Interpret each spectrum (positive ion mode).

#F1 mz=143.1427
[53.0023, 21]
[55.0180, 140]
[55.0545, 1000] = C4H7+ loss of C5H12O
[56.9425, 50]
[57.0336, 144] = C3H5O+ loss of C6H14
[57.0701, 190] = C4H9+ loss of C5H10O
[57.9429, 30]
[59.0492, 35]
[67.0541, 91] = C5H7+ loss of C4H12O
[69.0334, 141]
[69.0699, 616] = C5H9+ loss of C4H10O
[71.0490, 32]
[71.0855, 25]
[72.0806, 47]
[72.9370, 44]
[73.0283, 756]
[73.9376, 35]
[79.0541, 253]
[81.0698, 174] = C6H9+ loss of C3H10O
[83.0491, 434]
[83.0855, 251] = C6H11+ loss of C3H8O
[87.0438, 41]
[91.0543, 32]
[95.0852, 24]
[97.0280, 51]
[97.0648, 180]
[97.1012, 172] = C7H13+ loss of C2H6O
[99.0805, 26]
[107.0852, 133]
[114.9645, 129]
[115.0862, 25]
[118.9671, 28]
[125.0239, 29]
[125.0595, 44]
[125.0959, 194]
[128.0616, 36]
Annotation?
Likely formula C9H18O ([M+H]+, ion C9H19O+). (p = 0.95). Elutes at 12 s.

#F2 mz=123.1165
[53.0389, 47] = C4H5+ loss of C5H10
[55.0180, 12]
[55.0545, 64] = C4H7+ loss of C5H8
[57.0701, 28]
[65.0386, 18]
[67.0542, 312] = C5H7+ loss of C4H8
[69.0698, 16]
[77.0384, 12]
[79.0541, 233] = C6H7+ loss of C3H8
[80.0493, 96]
[81.0334, 12]
[81.0697, 1000] = C6H9+ loss of C3H6
[82.0522, 21]
[93.0697, 18]
[95.0490, 298]
[95.0854, 114] = C7H11+ loss of C2H4
[96.0443, 40]
[105.0333, 28]
[105.0446, 11]
[105.0696, 12]
[123.1165, 178] = C9H15+ precursor
Identity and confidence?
Ion formula C9H15+; adduct and structure open. (p = 0.98). Elutes at 12 s.

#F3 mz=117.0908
[53.0025, 64]
[53.9976, 13]
[55.0545, 220] = C4H7+ loss of C2H6O2
[57.0337, 109] = C3H5O+ loss of C3H8O
[57.0701, 116] = C4H9+ loss of C2H4O2
[59.0492, 48] = C3H7O+ loss of C3H6O
[69.0699, 194] = C5H9+ loss of CH4O2
[71.0491, 169] = C4H7O+ loss of C2H6O
[71.0854, 49] = C5H11+ loss of CH2O2
[72.0445, 71]
[73.0647, 29]
[75.0440, 379] = C3H7O2+ loss of C3H6
[79.0540, 33]
[81.0697, 72] = C6H9+ loss of 2 H2O
[83.0491, 15]
[86.0599, 11]
[87.0440, 135] = C4H7O2+ loss of C2H6
[89.0595, 1000] = C4H9O2+ loss of C2H4
[91.0542, 66]
[99.0437, 17]
[115.0540, 124]
[117.0908, 204] = C6H13O2+ precursor
What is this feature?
Likely formula C6H12O2 ([M+H]+, ion C6H13O2+). (p = 0.98). Elutes at 13 s.
Possible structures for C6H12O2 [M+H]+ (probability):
- 36% hexanoate, CCCCCC(=O)O
- 11% 2-Methylvaleric Acid, CCCC(C)C(=O)O
- 5% 4-Methylvaleric acid, CC(C)CCC(=O)O
- 4% 2-ethylbutyric acid, CCC(CC)C(=O)O
- 44% something else

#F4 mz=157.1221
[55.0181, 100] = C3H3O+
[55.0545, 653] = C4H7+
[56.9650, 46]
[57.0337, 132] = C3H5O+
[57.0701, 115] = C4H9+
[59.0493, 43] = C3H7O+ loss of C6H10O
[67.0543, 219] = C5H7+ loss of C4H10O2
[69.0335, 68] = C4H5O+ loss of C5H12O
[69.0699, 1000] = C5H9+ loss of C4H8O2
[71.0491, 152] = C4H7O+ loss of C5H10O
[71.0855, 87] = C5H11+ loss of C4H6O2
[73.0283, 57] = C3H5O2+ loss of C6H12
[78.9497, 55]
[79.0541, 340] = C6H7+ loss of C3H10O2
[81.0698, 423] = C6H9+ loss of C3H8O2
[83.0490, 455] = C5H7O+ loss of C4H10O
[83.0854, 90] = C6H11+ loss of C3H6O2
[86.0963, 50]
[87.0439, 50] = C4H7O2+ loss of C5H10
[91.0541, 43] = C7H7+ loss of C2H10O2
[93.0697, 580] = C7H9+ loss of C2H8O2
[95.0489, 56] = C6H7O+ loss of C3H10O
[95.0854, 397] = C7H11+ loss of C2H6O2
[97.0647, 542] = C6H9O+ loss of C3H8O
[97.1010, 314] = C7H13+ loss of C2H4O2
[111.0802, 165] = C7H11O+ loss of C2H6O
[111.1166, 73] = C8H15+ loss of CH2O2
[114.9708, 129]
[115.9638, 45]
[121.1009, 279] = C9H13+ loss of 2 H2O
[128.9863, 207]
[130.9816, 126]
[139.0752, 143]
[139.1115, 381] = C9H15O+ loss of H2O
[143.0019, 111]
[157.1220, 257] = C9H17O2+ precursor
What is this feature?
Likely formula C9H16O2 ([M+H]+, ion C9H17O2+). (p = 0.94). Elutes at 18 s.
Possible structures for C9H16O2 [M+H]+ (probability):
- 7% Hept-trans-2-en-1-yl acetate, CCCCC=CCOC(C)=O
- 6% hex-2-en-1-yl propanoate, CCCC=CCOC(=O)CC
- 4% Delta-nonalactone, CCCCC1CCCC(=O)O1
- 3% Allyl hexanoate, C=CCOC(=O)CCCCC
- 80% something else

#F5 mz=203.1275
[55.0180, 125] = C3H3O+
[55.0545, 1000] = C4H7+
[67.0542, 415] = C5H7+
[69.0335, 69] = C4H5O+
[69.0698, 266] = C5H9+
[77.0052, 200]
[79.0539, 283] = C6H7+
[81.0696, 234] = C6H9+
[83.0853, 543] = C6H11+
[84.9596, 194]
[85.0280, 119] = C4H5O2+
[91.0540, 302] = C7H7+
[93.0697, 249] = C7H9+
[95.0157, 358]
[95.0852, 148] = C7H11+
[97.1011, 920] = C7H13+
[101.0598, 68] = C5H9O2+
[105.0697, 220] = C8H9+ loss of C2H10O4
[107.0852, 373] = C8H11+ loss of C2H8O4
[109.1010, 76] = C8H13+ loss of C2H6O4
[119.0853, 190] = C9H11+ loss of CH8O4
[125.0960, 818] = C8H13O+ loss of C2H6O3
[130.9816, 355]
[133.1013, 139]
[133.9744, 102]
[135.0804, 133] = C9H11O+ loss of CH8O3
[144.9974, 200]
[156.9973, 200]
[161.0959, 250]
[170.9903, 150]
[173.0058, 70]
[174.9851, 168]
[185.0065, 137]
[185.0984, 125]
[189.0001, 399]
[203.1268, 248] = C10H19O4+ precursor
Annotation?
Likely formula C10H18O4 ([M+H]+, ion C10H19O4+). (p = 0.91). Elutes at 20 s.
Possible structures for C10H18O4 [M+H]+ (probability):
- 25% COC(=O)CCCCCCCC(=O)O
- 21% Sebacic acid, O=C(O)CCCCCCCCC(=O)O
- 54% something else

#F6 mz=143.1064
[55.0182, 206] = C3H3O+ loss of C5H12O
[55.0545, 1000] = C4H7+ loss of C4H8O2
[55.9346, 139]
[56.9425, 235]
[57.0336, 134] = C3H5O+ loss of C5H10O
[57.0701, 212] = C4H9+ loss of C4H6O2
[67.0542, 66] = C5H7+ loss of C3H8O2
[69.0334, 321] = C4H5O+ loss of C4H10O
[69.0698, 222] = C5H9+ loss of C3H6O2
[71.0491, 127] = C4H7O+ loss of C4H8O
[72.0807, 233]
[72.9369, 252]
[73.0283, 536] = C3H5O2+ loss of C5H10
[73.9375, 151]
[78.9968, 117]
[79.0541, 402] = C6H7+ loss of C2H8O2
[81.0699, 265] = C6H9+ loss of C2H6O2
[83.0490, 584] = C5H7O+ loss of C3H8O
[83.0855, 287] = C6H11+ loss of C2H4O2
[85.0645, 103] = C5H9O+ loss of C3H6O
[90.9474, 110]
[97.0074, 279]
[97.0283, 162]
[97.0647, 741] = C6H9O+ loss of C2H6O
[97.1012, 329] = C7H13+ loss of CH2O2
[102.0130, 228]
[107.0852, 133] = C8H11+ loss of 2 H2O
[113.9635, 150]
[114.9652, 304]
[115.0863, 117]
[120.0234, 807]
[125.0231, 180]
[125.0597, 272]
[125.0961, 336] = C8H13O+ loss of H2O
[128.9864, 68]
[143.1064, 562] = C8H15O2+ precursor
Annotation?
Ion formula C8H15O2+; adduct and structure open. (p = 0.99). Elutes at 25 s.

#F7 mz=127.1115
[53.0388, 145] = C4H5+ loss of C4H10O
[55.0181, 165] = C3H3O+ loss of C5H12
[55.0544, 116] = C4H7+ loss of C4H8O
[56.9649, 37]
[57.0337, 222] = C3H5O+ loss of C5H10
[57.0701, 1000] = C4H9+ loss of C4H6O
[59.0493, 23]
[67.0542, 373] = C5H7+ loss of C3H8O
[67.9349, 107]
[71.0127, 66]
[71.0491, 610] = C4H7O+ loss of C4H8
[79.0541, 173] = C6H7+ loss of C2H8O
[81.0333, 149]
[81.0446, 33]
[81.0698, 773] = C6H9+ loss of C2H6O
[84.0441, 50]
[84.9595, 137]
[85.0282, 203]
[85.0646, 392] = C5H9O+ loss of C3H6
[85.9451, 63]
[85.9630, 44]
[99.0440, 70]
[99.0803, 126] = C6H11O+ loss of C2H4
[109.0282, 222]
[109.0646, 122]
[109.1011, 154] = C8H13+ loss of H2O
[110.0235, 68]
[127.1115, 555] = C8H15O+ precursor
Best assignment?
Likely formula C8H14O ([M+H]+, ion C8H15O+). (p = 0.92). Elutes at 35 s.
Possible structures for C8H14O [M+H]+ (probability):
- 27% Oct-1-en-3-one, C=CC(=O)CCCCC
- 5% 3-ethenylhex-1-en-3-ol, C=CC(O)(C=C)CCC
- 4% octa-1,5-dien-4-ol, C=CCC(O)C=CCC
- 4% 4-methylhepta-1,6-dien-4-ol, C=CCC(C)(O)CC=C
- 60% something else

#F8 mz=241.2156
[55.0545, 415] = C4H7+
[57.0336, 137] = C3H5O+
[57.0701, 539] = C4H9+
[67.0543, 687] = C5H7+
[69.0698, 609] = C5H9+
[71.0490, 207] = C4H7O+
[71.0855, 357] = C5H11+
[79.0542, 420] = C6H7+
[81.0698, 650] = C6H9+
[83.0490, 80] = C5H7O+
[83.0853, 227] = C6H11+
[85.0646, 140] = C5H9O+
[85.1009, 184] = C6H13+
[91.0540, 159] = C7H7+
[93.0697, 415] = C7H9+
[95.0491, 139] = C6H7O+
[95.0854, 721] = C7H11+
[97.0646, 221] = C6H9O+
[97.1010, 221] = C7H13+
[107.0856, 273] = C8H11+
[109.1013, 349] = C8H13+
[111.0803, 70] = C7H11O+
[119.0854, 121] = C9H11+
[121.1013, 325] = C9H13+
[123.1168, 168] = C9H15+
[135.1169, 213]
[149.1320, 69]
[174.9855, 81]
[176.9327, 182]
[184.9689, 447]
[194.9431, 268]
[205.1954, 147] = C15H25+ loss of 2 H2O
[223.1321, 75]
[223.1686, 344]
[223.2056, 159] = C15H27O+ loss of H2O
[241.2157, 1000] = C15H29O2+ precursor
Annotation?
Ion formula C15H29O2+; adduct and structure open. (p = 1.00). Elutes at 40 s.

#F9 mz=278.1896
[57.0702, 83] = C4H9+
[70.0213, 24]
[79.0540, 22] = C6H7+
[84.0807, 48] = C5H10N+
[84.9594, 35]
[91.0542, 480] = C7H7+
[95.0854, 24] = C7H11+
[105.0697, 346] = C8H9+
[116.9661, 47]
[117.0697, 347] = C9H9+
[129.0697, 29] = C10H9+
[155.0855, 44] = C12H11+
[178.0767, 26]
[191.0853, 196] = C15H11+ loss of C5H13N
[198.9026, 36]
[198.9241, 43]
[204.0944, 25]
[205.1012, 89] = C16H13+ loss of C4H11N
[213.9235, 31]
[218.1089, 93] = C17H14+•
[226.9193, 41]
[233.1322, 283] = C18H17+ loss of C2H7N
[236.1731, 126]
[236.9405, 27]
[254.8832, 34]
[254.9090, 272]
[254.9552, 31]
[255.0681, 30]
[255.0918, 29]
[272.9216, 41]
[278.1895, 1000] = C20H24N+ precursor
What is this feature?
Ion formula C20H24N+; adduct and structure open. (p = 1.00). Elutes at 40 s.

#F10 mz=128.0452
[55.0545, 30]
[56.9650, 15]
[57.0450, 1000] = C2H5N2+ loss of C2HNO2
[57.0701, 19]
[58.0290, 17]
[58.0734, 19]
[72.0808, 14]
[82.0650, 141]
[82.0732, 21]
[83.0491, 16]
[83.0855, 32]
[86.0599, 35]
[100.0756, 54]
[110.0602, 18]
[128.0452, 484] = C4H6N3O2+ precursor
What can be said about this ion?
Likely formula C4H5N3O2 ([M+H]+, ion C4H6N3O2+). (p = 1.00). Elutes at 41 s.
Possible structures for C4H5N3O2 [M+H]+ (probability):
- 17% 5-Aminouracil, Nc1c[nH]c(=O)[nH]c1=O
- 9% 5-imino-1-methylimidazolidine-2,4-dione, CN1C(=N)C(=O)NC1=O
- 5% 6-Azathymine, Cc1n[nH]c(=O)[nH]c1=O
- 4% 2-methyliminoimidazolidine-4,5-dione, CN=C1NC(=O)C(=O)N1
- 65% something else

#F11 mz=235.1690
[55.0546, 123] = C4H7+
[56.9648, 26]
[57.0700, 369] = C4H9+
[58.9605, 54]
[58.9951, 79]
[67.0544, 110] = C5H7+
[69.0699, 89] = C5H9+
[79.0541, 71] = C6H7+
[81.0698, 157] = C6H9+
[83.0855, 27] = C6H11+
[91.0543, 86] = C7H7+
[93.0698, 105] = C7H9+
[95.0490, 25] = C6H7O+
[95.0854, 134] = C7H11+
[97.1010, 52] = C7H13+
[99.9871, 29]
[105.0697, 67] = C8H9+
[107.0852, 71] = C8H11+
[109.1009, 61] = C8H13+
[113.9634, 55]
[119.0851, 61] = C9H11+
[121.1010, 31] = C9H13+
[133.1010, 74] = C10H13+
[135.1166, 53] = C10H15+
[147.1169, 24] = C11H15+ loss of C4H8O2
[161.1314, 25] = C12H17+ loss of C3H6O2
[164.0156, 47]
[170.9138, 31]
[179.1060, 225] = C11H15O2+ loss of C4H8
[188.9246, 26]
[189.0432, 27]
[189.1638, 27] = C14H21+ loss of CH2O2
[193.9297, 103]
[206.9359, 64]
[217.1942, 109]
[235.1688, 1000] = C15H23O2+ precursor
Best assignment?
Likely formula C15H22O2 ([M+H]+, ion C15H23O2+). (p = 0.93). Elutes at 48 s.
Possible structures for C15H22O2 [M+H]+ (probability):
- 5% 3,5-Ditert-butyl-4-hydroxybenzaldehyde, CC(C)(C)c1cc(C=O)cc(C(C)(C)C)c1O
- 5% 3,5-Di-tert-butylsalicylaldehyde, CC(C)(C)c1cc(C=O)c(O)c(C(C)(C)C)c1
- 4% 3,5-Di-tert-butylbenzoic acid, CC(C)(C)c1cc(C(=O)O)cc(C(C)(C)C)c1
- 86% something else

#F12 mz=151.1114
[55.0181, 238] = C3H3O+ loss of C7H12
[55.0545, 469] = C4H7+ loss of C6H8O
[56.9650, 95]
[57.0337, 141] = C3H5O+ loss of C7H10
[67.0543, 387] = C5H7+ loss of C5H8O
[69.0699, 297] = C5H9+ loss of C5H6O
[70.9417, 339]
[71.0490, 98] = C4H7O+ loss of C6H8
[79.0542, 912] = C6H7+ loss of C4H8O
[81.0334, 344] = C5H5O+ loss of C5H10
[81.0698, 308] = C6H9+ loss of C4H6O
[83.0490, 1000] = C5H7O+ loss of C5H8
[83.0854, 140] = C6H11+ loss of C4H4O
[88.9523, 99]
[91.0541, 245] = C7H7+ loss of C3H8O
[93.0698, 923] = C7H9+ loss of C3H6O
[95.0490, 312] = C6H7O+ loss of C4H8
[95.0854, 118] = C7H11+ loss of C3H4O
[97.0074, 158]
[97.0283, 206]
[97.0647, 341] = C6H9O+ loss of C4H6
[107.0489, 200] = C7H7O+ loss of C3H8
[107.0854, 739] = C8H11+ loss of C2H4O
[109.0647, 201] = C7H9O+ loss of C3H6
[109.1011, 107] = C8H13+ loss of C2H2O
[111.0439, 269]
[111.0802, 293] = C7H11O+ loss of C3H4
[111.9682, 398]
[115.9699, 119]
[117.0695, 124] = C9H9+ loss of CH6O
[125.0595, 173]
[125.0959, 424] = C8H13O+ loss of C2H2
[129.9858, 537]
[130.0165, 113]
[135.0803, 453] = C9H11O+ loss of CH4
[135.1167, 157]
Which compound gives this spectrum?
Ion formula C10H15O+; adduct and structure open. (p = 1.00). Elutes at 49 s.

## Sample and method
Mass spectrometer: Q Exactive
Study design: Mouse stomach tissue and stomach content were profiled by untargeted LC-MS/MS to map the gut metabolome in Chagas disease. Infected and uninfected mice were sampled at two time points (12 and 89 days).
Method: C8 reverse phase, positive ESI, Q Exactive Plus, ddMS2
Run type: blank
Title: Mice GIMap Stomach Positive
Accession: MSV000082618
